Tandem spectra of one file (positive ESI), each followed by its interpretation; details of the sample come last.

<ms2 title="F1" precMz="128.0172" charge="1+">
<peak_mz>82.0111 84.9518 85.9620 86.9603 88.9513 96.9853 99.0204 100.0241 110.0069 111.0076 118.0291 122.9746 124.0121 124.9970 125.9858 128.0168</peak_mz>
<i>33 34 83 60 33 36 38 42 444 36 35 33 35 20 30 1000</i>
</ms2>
Ion C5H6NOS+, likely [M+H]+ of C5H5NOS; structure open. Confidence 0.90. It comes off at 0.2 min.
Candidates for C5H5NOS [M+H]+, with the chance of each: Pyrithione, On1ccccc1=S, p=23% | 5-sulfanyl-1H-pyridin-2-one, O=c1ccc(S)c[nH]1, p=7% | 3-sulfanyl-1H-pyridin-2-one, O=c1[nH]cccc1S, p=4% | 3-hydroxy-1H-pyridine-2-thione, Oc1ccc[nH]c1=S, p=3% | something else, p=63%
Assigned peaks: 128.0168 = C5H6NOS+ (precursor) | 110.0069 = C5H4NS+ loss of H2O

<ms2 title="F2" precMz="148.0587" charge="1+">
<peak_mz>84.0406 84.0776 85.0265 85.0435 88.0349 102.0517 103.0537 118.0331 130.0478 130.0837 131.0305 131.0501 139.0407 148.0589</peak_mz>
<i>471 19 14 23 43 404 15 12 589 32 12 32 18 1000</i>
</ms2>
Level 2: glutamic acid | C5H9NO4 | [M+H]+ | NC(CCC(=O)O)C(=O)O. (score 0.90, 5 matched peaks). It comes off at 0.2 min.
Assigned peaks: 148.0589 = C5H10NO4+ (precursor) | 130.0478 = C5H8NO3+ loss of H2O | 85.0265 = C4H5O2+ loss of CH5NO2

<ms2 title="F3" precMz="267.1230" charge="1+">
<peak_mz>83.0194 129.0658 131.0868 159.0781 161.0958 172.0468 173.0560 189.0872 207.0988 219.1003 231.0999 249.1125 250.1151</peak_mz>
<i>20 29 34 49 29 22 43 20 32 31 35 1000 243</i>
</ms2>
Ion C14H19O5+, likely [M+H]+ of C14H18O5; structure open. Confidence 0.94. It comes off at 2.5 min.
Assigned peaks: 249.1125 = C14H17O4+ loss of H2O | 159.0781 = C11H11O+

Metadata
Organism: Homo sapiens
MS platform: maXis
Run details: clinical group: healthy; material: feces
Project: DrugMetabolism
